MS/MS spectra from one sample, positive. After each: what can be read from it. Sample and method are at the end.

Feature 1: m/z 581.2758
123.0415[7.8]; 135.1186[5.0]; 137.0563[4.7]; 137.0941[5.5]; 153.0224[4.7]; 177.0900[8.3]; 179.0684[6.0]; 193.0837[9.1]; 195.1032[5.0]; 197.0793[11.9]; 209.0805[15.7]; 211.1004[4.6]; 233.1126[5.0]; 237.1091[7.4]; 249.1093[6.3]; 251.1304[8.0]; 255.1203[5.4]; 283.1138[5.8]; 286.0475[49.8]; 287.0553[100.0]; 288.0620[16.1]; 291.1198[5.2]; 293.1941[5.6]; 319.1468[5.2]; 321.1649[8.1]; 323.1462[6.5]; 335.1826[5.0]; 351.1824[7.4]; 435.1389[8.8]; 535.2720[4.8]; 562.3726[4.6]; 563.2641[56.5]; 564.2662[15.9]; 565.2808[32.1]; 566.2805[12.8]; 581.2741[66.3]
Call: Formula C27H33FN10O4 ([M+H]+), rings plus double bonds: 16. No structure assigned. It comes off at 7.3 min.
Peaks: 135.1186 = C7H16FO+; 251.1304 = C12H16FN4O+; 563.2641 = C27H32FN10O3+; 581.2741 = C27H34FN10O4+ precursor

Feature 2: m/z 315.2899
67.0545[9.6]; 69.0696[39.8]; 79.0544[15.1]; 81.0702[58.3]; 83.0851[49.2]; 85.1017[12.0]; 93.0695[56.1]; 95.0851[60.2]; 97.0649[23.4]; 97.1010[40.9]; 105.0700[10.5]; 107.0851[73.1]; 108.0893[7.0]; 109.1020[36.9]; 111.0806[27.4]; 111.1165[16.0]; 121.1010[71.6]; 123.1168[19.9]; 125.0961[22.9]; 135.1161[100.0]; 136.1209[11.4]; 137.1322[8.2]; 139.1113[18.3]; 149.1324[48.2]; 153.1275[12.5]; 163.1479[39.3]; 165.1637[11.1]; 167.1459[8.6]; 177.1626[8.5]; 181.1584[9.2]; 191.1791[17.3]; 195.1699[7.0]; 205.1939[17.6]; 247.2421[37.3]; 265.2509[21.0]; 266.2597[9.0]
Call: Likely formula C19H38O3 ([M+H]+, ion C19H39O3+). Likely class: Fatty Acyls. It comes off at 8.0 min.
Peaks: 67.0545 = C5H7+; 69.0696 = C5H9+; 79.0544 = C6H7+; 81.0702 = C6H9+; 83.0851 = C6H11+; 85.1017 = C6H13+; 93.0695 = C7H9+; 95.0851 = C7H11+; 97.0649 = C6H9O+; 97.1010 = C7H13+; 105.0700 = C8H9+; 107.0851 = C8H11+; 109.1020 = C8H13+; 111.0806 = C7H11O+; 111.1165 = C8H15+; 121.1010 = C9H13+; 123.1168 = C9H15+; 125.0961 = C8H13O+; 135.1161 = C10H15+; 137.1322 = C10H17+; 139.1113 = C9H15O+; 149.1324 = C11H17+; 153.1275 = C10H17O+; 163.1479 = C12H19+; 165.1637 = C12H21+; 247.2421 = C18H31+

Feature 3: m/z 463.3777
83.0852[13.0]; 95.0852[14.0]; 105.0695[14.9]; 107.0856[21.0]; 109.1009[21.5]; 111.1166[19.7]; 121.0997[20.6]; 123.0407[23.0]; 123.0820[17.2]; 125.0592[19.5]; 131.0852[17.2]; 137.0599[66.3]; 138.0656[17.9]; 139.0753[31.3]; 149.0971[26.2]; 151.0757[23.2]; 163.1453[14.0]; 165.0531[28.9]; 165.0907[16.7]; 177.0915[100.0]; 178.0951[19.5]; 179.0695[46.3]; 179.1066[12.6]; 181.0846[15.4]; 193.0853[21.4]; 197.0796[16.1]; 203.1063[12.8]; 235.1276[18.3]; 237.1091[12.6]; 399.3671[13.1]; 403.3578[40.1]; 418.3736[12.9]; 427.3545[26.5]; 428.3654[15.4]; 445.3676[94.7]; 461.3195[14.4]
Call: Ion formula probably C29H51O4+. It comes off at 8.5 min.
Peaks: 83.0852 = C6H11+; 95.0852 = C7H11+; 105.0695 = C8H9+; 107.0856 = C8H11+; 109.1009 = C8H13+; 111.1166 = C8H15+; 125.0592 = C7H9O2+; 131.0852 = C10H11+; 139.0753 = C8H11O2+; 151.0757 = C9H11O2+; 165.0907 = C10H13O2+; 179.1066 = C11H15O2+; 203.1063 = C13H15O2+; 403.3578 = C27H47O2+; 428.3654 = C29H48O2+•; 445.3676 = C29H49O3+

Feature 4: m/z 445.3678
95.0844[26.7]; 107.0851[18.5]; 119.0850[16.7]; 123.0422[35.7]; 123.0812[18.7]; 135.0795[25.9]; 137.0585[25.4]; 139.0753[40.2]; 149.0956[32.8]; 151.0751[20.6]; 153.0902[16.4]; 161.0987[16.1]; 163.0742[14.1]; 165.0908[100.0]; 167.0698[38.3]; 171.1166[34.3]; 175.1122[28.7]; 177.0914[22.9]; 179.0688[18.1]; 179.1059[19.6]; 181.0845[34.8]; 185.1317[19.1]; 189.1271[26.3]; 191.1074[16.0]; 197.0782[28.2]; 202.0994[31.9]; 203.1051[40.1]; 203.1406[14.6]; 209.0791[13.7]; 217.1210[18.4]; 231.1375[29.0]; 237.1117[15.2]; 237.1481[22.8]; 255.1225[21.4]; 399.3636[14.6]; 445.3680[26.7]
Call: Composition C29H49O3+; not identified further. It comes off at 9.3 min.
Peaks: 107.0851 = C8H11+; 119.0850 = C9H11+; 123.0812 = C8H11O+; 135.0795 = C9H11O+; 139.0753 = C8H11O2+; 149.0956 = C10H13O+; 151.0751 = C9H11O2+; 153.0902 = C9H13O2+; 165.0908 = C10H13O2+; 167.0698 = C9H11O3+; 171.1166 = C13H15+; 175.1122 = C12H15O+; 179.1059 = C11H15O2+; 185.1317 = C14H17+; 189.1271 = C13H17O+; 191.1074 = C12H15O2+; 202.0994 = C13H14O2+•; 231.1375 = C15H19O2+; 237.1481 = C14H21O3+; 399.3636 = C28H47O+; 445.3680 = C29H49O3+ precursor
Ranked candidates for C29H48O3 [M+H]+: CC(=CC(=O)c1c(C)c(O)c(C)c(C)c1O)CCCC(C)CCCC(C)CCCC(C)C: 0.08; Cc1c(C)c2c(c(C)c1O)CC(=O)C(C)(CCCC(C)CCCC(C)CCCC(C)C)O2: 0.04; none of these: 0.88

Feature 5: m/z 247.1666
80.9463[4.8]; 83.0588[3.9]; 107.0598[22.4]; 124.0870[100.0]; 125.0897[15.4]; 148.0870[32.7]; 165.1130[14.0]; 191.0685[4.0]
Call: Ion formula probably C12H19N6+. It comes off at 11.0 min.
Peaks: 107.0598 = C6H7N2+; 124.0870 = C6H10N3+; 148.0870 = C8H10N3+; 165.1130 = C8H13N4+

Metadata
Sample origin: Ceratotherium simum simum
Acquired on: maXis
Preparation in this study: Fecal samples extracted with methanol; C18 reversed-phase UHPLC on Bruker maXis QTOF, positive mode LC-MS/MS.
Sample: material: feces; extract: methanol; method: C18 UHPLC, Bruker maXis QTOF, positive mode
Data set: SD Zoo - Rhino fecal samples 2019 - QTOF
Keywords: rhino, transition, fecal metabolome
